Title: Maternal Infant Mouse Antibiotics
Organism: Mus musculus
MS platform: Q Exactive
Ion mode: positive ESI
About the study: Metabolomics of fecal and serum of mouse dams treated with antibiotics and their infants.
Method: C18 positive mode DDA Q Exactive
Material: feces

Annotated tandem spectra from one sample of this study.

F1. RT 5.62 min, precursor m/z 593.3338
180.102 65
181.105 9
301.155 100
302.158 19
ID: The ion is C33H45N4O6+. Estimated probability 1.00.
Peak assignments: 301.155 C17H21N2O3+; 180.102 C10H14NO2+

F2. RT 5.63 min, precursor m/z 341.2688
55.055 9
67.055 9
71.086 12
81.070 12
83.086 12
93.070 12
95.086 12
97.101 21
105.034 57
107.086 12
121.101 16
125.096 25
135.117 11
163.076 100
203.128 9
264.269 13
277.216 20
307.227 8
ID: The ion is C20H37O4+. Estimated probability 0.97.
Peak assignments: 307.227 C19H31O3+ (loss of CH6O); 277.216 C18H29O2+ (loss of C2H8O2); 203.128 C10H19O4+; 163.076 C10H11O2+; 135.117 C10H15+; 125.096 C8H13O+; 107.086 C8H11+; 105.034 C7H5O+; 97.101 C7H13+; 95.086 C7H11+; 93.070 C7H9+; 83.086 C6H11+; 81.070 C6H9+; 71.086 C5H11+; 67.055 C5H7+; 55.055 C4H7+

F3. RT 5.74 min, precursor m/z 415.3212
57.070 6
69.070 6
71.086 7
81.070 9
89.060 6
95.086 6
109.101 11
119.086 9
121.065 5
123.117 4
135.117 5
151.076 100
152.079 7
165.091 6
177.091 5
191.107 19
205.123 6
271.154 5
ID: The ion is C27H43O3+. Estimated probability 0.98.
Peak assignments: 205.123 C13H17O2+; 191.107 C12H15O2+; 177.091 C11H13O2+; 165.091 C10H13O2+; 151.076 C9H11O2+; 135.117 C10H15+; 123.117 C9H15+; 121.065 C8H9O+; 119.086 C9H11+; 109.101 C8H13+; 95.086 C7H11+; 81.070 C6H9+; 71.086 C5H11+; 69.070 C5H9+; 57.070 C4H9+

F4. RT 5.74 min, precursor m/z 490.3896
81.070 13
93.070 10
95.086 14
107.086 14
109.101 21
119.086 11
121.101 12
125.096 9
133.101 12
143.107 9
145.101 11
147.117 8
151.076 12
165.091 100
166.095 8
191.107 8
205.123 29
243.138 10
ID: Ion C30H52NO4+, likely [M+NH4]+ of C30H48O4; structure open. Likely class: Prenol lipids. Estimated probability 0.94.
Peak assignments: 243.138 C16H19O2+; 205.123 C13H17O2+; 191.107 C12H15O2+; 165.091 C10H13O2+; 151.076 C9H11O2+; 147.117 C11H15+; 145.101 C11H13+; 143.107 C8H15O2+; 133.101 C10H13+; 125.096 C8H13O+; 119.086 C9H11+; 109.101 C8H13+; 107.086 C8H11+; 95.086 C7H11+; 93.070 C7H9+; 81.070 C6H9+

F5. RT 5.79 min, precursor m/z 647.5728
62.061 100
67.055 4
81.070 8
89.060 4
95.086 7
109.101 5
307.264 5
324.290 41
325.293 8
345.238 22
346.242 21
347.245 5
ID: The ion is C40H75N2O4+. Estimated probability 0.94.
Peak assignments: 324.290 C20H38NO2+; 307.264 C20H35O2+; 109.101 C8H13+; 95.086 C7H11+; 81.070 C6H9+; 67.055 C5H7+; 62.061 C2H8NO+

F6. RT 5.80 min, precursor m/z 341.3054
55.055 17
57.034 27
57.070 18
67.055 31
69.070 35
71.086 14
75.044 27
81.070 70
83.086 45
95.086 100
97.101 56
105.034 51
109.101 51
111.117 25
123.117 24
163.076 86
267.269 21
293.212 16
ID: The ion is C21H41O3+. Estimated probability 1.00.
Peak assignments: 267.269 C18H35O+ (loss of C3H6O2); 123.117 C9H15+; 111.117 C8H15+; 109.101 C8H13+; 97.101 C7H13+; 95.086 C7H11+; 83.086 C6H11+; 81.070 C6H9+; 75.044 C3H7O2+; 71.086 C5H11+; 69.070 C5H9+; 67.055 C5H7+; 57.070 C4H9+; 57.034 C3H5O+; 55.055 C4H7+

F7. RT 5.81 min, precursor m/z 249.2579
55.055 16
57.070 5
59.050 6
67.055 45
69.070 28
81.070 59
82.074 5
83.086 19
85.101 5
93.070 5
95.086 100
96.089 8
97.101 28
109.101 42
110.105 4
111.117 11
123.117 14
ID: The ion is C18H33+. Estimated probability 1.00.
Peak assignments: 123.117 C9H15+; 111.117 C8H15+; 109.101 C8H13+; 97.101 C7H13+; 95.086 C7H11+; 93.070 C7H9+; 85.101 C6H13+; 83.086 C6H11+; 81.070 C6H9+; 69.070 C5H9+; 67.055 C5H7+; 57.070 C4H9+; 55.055 C4H7+

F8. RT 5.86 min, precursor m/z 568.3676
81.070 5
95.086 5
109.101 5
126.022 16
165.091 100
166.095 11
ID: The ion is C31H54NO6S+. Estimated probability 0.98.
Peak assignments: 165.091 C10H13O2+; 126.022 C2H8NO3S+; 109.101 C8H13+; 95.086 C7H11+; 81.070 C6H9+

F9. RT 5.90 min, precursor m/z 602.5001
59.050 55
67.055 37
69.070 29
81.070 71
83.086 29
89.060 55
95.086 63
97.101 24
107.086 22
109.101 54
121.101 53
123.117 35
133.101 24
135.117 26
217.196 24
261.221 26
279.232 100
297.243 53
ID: The ion is C34H68NO7+. Estimated probability 0.94.
Peak assignments: 297.243 C18H33O3+; 279.232 C18H31O2+; 261.221 C18H29O+; 217.196 C16H25+; 135.117 C10H15+; 133.101 C10H13+; 123.117 C9H15+; 109.101 C8H13+; 107.086 C8H11+; 97.101 C7H13+; 95.086 C7H11+; 83.086 C6H11+; 81.070 C6H9+; 69.070 C5H9+; 67.055 C5H7+; 59.050 C3H7O+

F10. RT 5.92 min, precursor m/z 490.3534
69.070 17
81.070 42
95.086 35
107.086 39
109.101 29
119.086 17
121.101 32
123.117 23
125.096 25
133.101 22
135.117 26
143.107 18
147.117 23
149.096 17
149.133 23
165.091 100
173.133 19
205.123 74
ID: The ion is C29H48NO5+. Estimated probability 1.00.
Peak assignments: 205.123 C13H17O2+; 173.133 C13H17+; 165.091 C10H13O2+; 149.133 C11H17+; 149.096 C10H13O+; 147.117 C11H15+; 143.107 C8H15O2+; 135.117 C10H15+; 133.101 C10H13+; 125.096 C8H13O+; 123.117 C9H15+; 119.086 C9H11+; 109.101 C8H13+; 107.086 C8H11+; 95.086 C7H11+; 81.070 C6H9+; 69.070 C5H9+

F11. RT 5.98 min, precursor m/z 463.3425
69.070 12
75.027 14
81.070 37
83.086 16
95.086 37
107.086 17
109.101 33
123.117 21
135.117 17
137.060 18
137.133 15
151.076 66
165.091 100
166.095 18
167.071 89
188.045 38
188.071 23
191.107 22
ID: The ion is C28H47O5+. Likely class: Prenol lipids. Estimated probability 0.99.
Peak assignments: 191.107 C12H15O2+; 167.071 C9H11O3+; 165.091 C10H13O2+; 151.076 C9H11O2+; 137.133 C10H17+; 137.060 C8H9O2+; 135.117 C10H15+; 123.117 C9H15+; 109.101 C8H13+; 107.086 C8H11+; 95.086 C7H11+; 83.086 C6H11+; 81.070 C6H9+; 69.070 C5H9+

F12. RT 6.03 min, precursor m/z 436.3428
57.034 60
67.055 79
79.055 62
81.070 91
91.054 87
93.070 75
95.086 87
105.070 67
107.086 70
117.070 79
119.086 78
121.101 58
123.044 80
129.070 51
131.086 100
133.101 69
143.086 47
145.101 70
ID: The ion is C26H46NO4+. Estimated probability 0.99.
Peak assignments: 145.101 C11H13+; 143.086 C11H11+; 133.101 C10H13+; 131.086 C10H11+; 129.070 C10H9+; 123.044 C7H7O2+; 119.086 C9H11+; 117.070 C9H9+; 107.086 C8H11+; 105.070 C8H9+; 95.086 C7H11+; 93.070 C7H9+; 91.054 C7H7+; 81.070 C6H9+; 79.055 C6H7+; 67.055 C5H7+; 57.034 C3H5O+

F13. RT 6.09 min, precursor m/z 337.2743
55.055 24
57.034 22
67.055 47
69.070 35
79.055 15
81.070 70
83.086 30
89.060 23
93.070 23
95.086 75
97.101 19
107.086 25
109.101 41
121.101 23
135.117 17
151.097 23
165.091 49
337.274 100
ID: The ion is C21H37O3+. Estimated probability 1.00.
Peak assignments: 337.274 precursor; 165.091 C10H13O2+; 135.117 C10H15+; 109.101 C8H13+; 107.086 C8H11+; 97.101 C7H13+; 95.086 C7H11+; 93.070 C7H9+; 83.086 C6H11+; 81.070 C6H9+; 79.055 C6H7+; 69.070 C5H9+; 67.055 C5H7+; 57.034 C3H5O+; 55.055 C4H7+

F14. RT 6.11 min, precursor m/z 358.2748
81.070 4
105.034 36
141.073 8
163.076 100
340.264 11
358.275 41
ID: Formula only (level 4): C23H35NO2, [M+H]+.
Peak assignments: 358.275 precursor; 340.264 C23H34NO+ (loss of H2O); 163.076 C10H11O2+; 105.034 C7H5O+; 81.070 C6H9+

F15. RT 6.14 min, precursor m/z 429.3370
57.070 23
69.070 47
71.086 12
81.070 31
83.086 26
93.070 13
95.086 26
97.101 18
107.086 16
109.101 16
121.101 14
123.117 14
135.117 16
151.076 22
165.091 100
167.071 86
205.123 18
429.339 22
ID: The ion is C28H45O3+. Estimated probability 0.99.
Peak assignments: 429.339 precursor; 205.123 C13H17O2+; 167.071 C9H11O3+; 165.091 C10H13O2+; 151.076 C9H11O2+; 135.117 C10H15+; 123.117 C9H15+; 109.101 C8H13+; 107.086 C8H11+; 97.101 C7H13+; 95.086 C7H11+; 93.070 C7H9+; 83.086 C6H11+; 81.070 C6H9+; 71.086 C5H11+; 69.070 C5H9+; 57.070 C4H9+

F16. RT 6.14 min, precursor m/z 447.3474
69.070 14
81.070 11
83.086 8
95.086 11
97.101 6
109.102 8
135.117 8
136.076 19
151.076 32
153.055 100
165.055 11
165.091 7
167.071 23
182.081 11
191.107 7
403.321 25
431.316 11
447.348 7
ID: Tentative composition C28H47O4+. Estimated probability 0.70.
Peak assignments: 447.348 precursor; 431.316 C27H43O4+ (loss of CH4); 403.321 C26H43O3+ (loss of C2H4O); 191.107 C12H15O2+; 167.071 C9H11O3+; 165.091 C10H13O2+; 165.055 C9H9O3+; 153.055 C8H9O3+; 151.076 C9H11O2+; 135.117 C10H15+; 109.102 C8H13+; 97.101 C7H13+; 95.086 C7H11+; 83.086 C6H11+; 81.070 C6H9+; 69.070 C5H9+

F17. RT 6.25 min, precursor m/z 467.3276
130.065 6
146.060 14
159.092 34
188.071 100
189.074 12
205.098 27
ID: The ion is C29H43N2O3+. Estimated probability 1.00.
Peak assignments: 205.098 C11H13N2O2+; 188.071 C11H10NO2+; 159.092 C10H11N2+; 146.060 C9H8NO+; 130.065 C9H8N+

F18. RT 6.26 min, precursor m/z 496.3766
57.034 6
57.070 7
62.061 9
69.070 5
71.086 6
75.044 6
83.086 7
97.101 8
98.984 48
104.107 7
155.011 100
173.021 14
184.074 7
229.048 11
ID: The ion is C25H55NO6P+. Estimated probability 1.00.
Peak assignments: 184.074 C5H15NO4P+; 173.021 C3H10O6P+; 155.011 C3H8O5P+; 104.107 C5H14NO+; 98.984 H4O4P+; 97.101 C7H13+; 83.086 C6H11+; 75.044 C3H7O2+; 71.086 C5H11+; 69.070 C5H9+; 62.061 C2H8NO+; 57.070 C4H9+; 57.034 C3H5O+

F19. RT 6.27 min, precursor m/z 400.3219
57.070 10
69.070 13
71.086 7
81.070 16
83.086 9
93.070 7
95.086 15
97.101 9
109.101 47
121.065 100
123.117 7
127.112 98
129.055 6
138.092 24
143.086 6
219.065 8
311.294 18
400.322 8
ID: The ion is C26H42NO2+. Estimated probability 0.99.
Peak assignments: 400.322 precursor; 311.294 C20H39O2+ (loss of C6H3N); 143.086 C11H11+; 138.092 C8H12NO+; 127.112 C8H15O+; 123.117 C9H15+; 121.065 C8H9O+; 109.101 C8H13+; 97.101 C7H13+; 95.086 C7H11+; 93.070 C7H9+; 83.086 C6H11+; 81.070 C6H9+; 71.086 C5H11+; 69.070 C5H9+; 57.070 C4H9+

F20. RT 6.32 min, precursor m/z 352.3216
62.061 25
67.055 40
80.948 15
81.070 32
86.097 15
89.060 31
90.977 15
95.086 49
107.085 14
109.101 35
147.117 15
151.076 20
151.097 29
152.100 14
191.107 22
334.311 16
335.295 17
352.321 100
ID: Lipid: NAE 20:2 (C22H41NO2, [M+H]+).
Peak assignments: 352.321 precursor; 335.295 C22H39O2+ (loss of NH3); 334.311 C22H40NO+ (loss of H2O); 151.076 C9H11O2+; 147.117 C11H15+; 109.101 C8H13+; 107.085 C8H11+; 95.086 C7H11+; 81.070 C6H9+; 67.055 C5H7+; 62.061 C2H8NO+

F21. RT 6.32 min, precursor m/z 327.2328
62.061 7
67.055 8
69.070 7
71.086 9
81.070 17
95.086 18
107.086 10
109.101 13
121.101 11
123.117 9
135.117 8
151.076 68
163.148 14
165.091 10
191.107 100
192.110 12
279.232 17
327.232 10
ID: Ion C22H31O2+; neutral C22H30O2, RDBE 8; structure open.
Peak assignments: 327.232 precursor; 191.107 C12H15O2+; 165.091 C10H13O2+; 163.148 C12H19+; 151.076 C9H11O2+; 135.117 C10H15+; 123.117 C9H15+; 109.101 C8H13+; 107.086 C8H11+; 95.086 C7H11+; 81.070 C6H9+; 71.086 C5H11+; 69.070 C5H9+; 67.055 C5H7+

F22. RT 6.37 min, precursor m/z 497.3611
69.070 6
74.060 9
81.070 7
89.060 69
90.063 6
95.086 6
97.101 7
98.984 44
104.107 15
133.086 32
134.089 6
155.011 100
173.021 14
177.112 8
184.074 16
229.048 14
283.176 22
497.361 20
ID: The ion is C30H50NaO4+. This ion alone may not settle the call. Estimated probability 0.91.
Peak assignments: 497.361 precursor; 229.048 C11H10NaO4+; 184.074 C9H12O4+•; 173.021 C8H6NaO3+; 97.101 C7H13+; 95.086 C7H11+; 81.070 C6H9+; 69.070 C5H9+

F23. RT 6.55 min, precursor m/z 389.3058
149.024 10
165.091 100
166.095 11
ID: The ion is C25H41O3+. Estimated probability 0.93.
Peak assignments: 165.091 C10H13O2+; 149.024 C8H5O3+

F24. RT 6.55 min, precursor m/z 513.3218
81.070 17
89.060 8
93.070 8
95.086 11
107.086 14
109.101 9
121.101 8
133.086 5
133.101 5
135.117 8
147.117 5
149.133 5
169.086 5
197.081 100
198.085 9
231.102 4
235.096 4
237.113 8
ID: Tentative composition C31H45O6+. Estimated probability 0.78.
Peak assignments: 237.113 C13H17O4+; 235.096 C13H15O4+; 231.102 C14H15O3+; 197.081 C10H13O4+; 169.086 C9H13O3+; 149.133 C11H17+; 147.117 C11H15+; 135.117 C10H15+; 133.101 C10H13+; 109.101 C8H13+; 107.086 C8H11+; 95.086 C7H11+; 93.070 C7H9+; 81.070 C6H9+

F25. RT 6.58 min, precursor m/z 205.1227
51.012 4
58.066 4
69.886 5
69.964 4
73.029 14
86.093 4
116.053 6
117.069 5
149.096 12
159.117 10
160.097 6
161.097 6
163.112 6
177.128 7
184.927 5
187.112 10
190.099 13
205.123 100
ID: The ion is C13H17O2+. Estimated probability 0.98.
Peak assignments: 205.123 precursor; 190.099 C12H14O2+•; 187.112 C13H15O+ (loss of H2O); 177.128 C12H17O+ (loss of CO); 163.112 C11H15O+ (loss of C2H2O); 161.097 C11H13O+ (loss of C2H4O); 159.117 C12H15+ (loss of CH2O2); 149.096 C10H13O+ (loss of C3H4O); 117.069 C9H9+ (loss of C4H8O2); 73.029 C3H5O2+

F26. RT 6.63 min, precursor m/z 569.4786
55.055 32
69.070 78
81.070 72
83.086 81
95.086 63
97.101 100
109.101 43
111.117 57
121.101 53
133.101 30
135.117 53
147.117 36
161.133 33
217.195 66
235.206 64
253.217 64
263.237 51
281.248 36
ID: Tentative composition C34H65O6+. Estimated probability 0.85.
Peak assignments: 281.248 C18H33O2+; 263.237 C18H31O+; 253.217 C16H29O2+; 235.206 C16H27O+; 217.195 C16H25+; 161.133 C12H17+; 147.117 C11H15+; 135.117 C10H15+; 133.101 C10H13+; 111.117 C8H15+; 109.101 C8H13+; 97.101 C7H13+; 95.086 C7H11+; 83.086 C6H11+; 81.070 C6H9+; 69.070 C5H9+; 55.055 C4H7+

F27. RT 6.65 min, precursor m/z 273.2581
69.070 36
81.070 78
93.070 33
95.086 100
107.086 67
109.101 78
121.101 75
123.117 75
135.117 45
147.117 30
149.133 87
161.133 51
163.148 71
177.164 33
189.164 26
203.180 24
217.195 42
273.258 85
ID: The ion is C20H33+. Estimated probability 1.00.
Peak assignments: 273.258 precursor; 217.195 C16H25+ (loss of C4H8); 203.180 C15H23+ (loss of C5H10); 189.164 C14H21+ (loss of C6H12); 177.164 C13H21+ (loss of C7H12); 163.148 C12H19+; 161.133 C12H17+; 149.133 C11H17+; 147.117 C11H15+; 135.117 C10H15+; 123.117 C9H15+; 109.101 C8H13+; 107.086 C8H11+; 95.086 C7H11+; 93.070 C7H9+; 81.070 C6H9+; 69.070 C5H9+

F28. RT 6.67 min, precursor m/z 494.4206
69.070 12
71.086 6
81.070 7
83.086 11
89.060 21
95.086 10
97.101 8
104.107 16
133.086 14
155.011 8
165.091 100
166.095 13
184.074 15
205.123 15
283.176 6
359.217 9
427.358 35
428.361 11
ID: Ion C30H56NO4+, likely [M+NH4]+ of C30H52O4; structure open. Estimated probability 0.93.
Peak assignments: 427.358 C29H47O2+ (loss of CH9NO2); 205.123 C13H17O2+; 184.074 C9H12O4+•; 165.091 C10H13O2+; 97.101 C7H13+; 95.086 C7H11+; 83.086 C6H11+; 81.070 C6H9+; 71.086 C5H11+; 69.070 C5H9+

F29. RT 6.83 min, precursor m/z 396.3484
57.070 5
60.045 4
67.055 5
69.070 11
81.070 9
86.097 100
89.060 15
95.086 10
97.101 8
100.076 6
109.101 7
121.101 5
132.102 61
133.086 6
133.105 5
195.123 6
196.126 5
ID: Ion C24H46NO3+, likely [M+H]+ of C24H45NO3; structure open. Estimated probability 0.93.
Peak assignments: 132.102 C6H14NO2+; 109.101 C8H13+; 100.076 C5H10NO+; 97.101 C7H13+; 95.086 C7H11+; 86.097 C5H12N+; 81.070 C6H9+; 69.070 C5H9+; 67.055 C5H7+; 60.045 C2H6NO+; 57.070 C4H9+
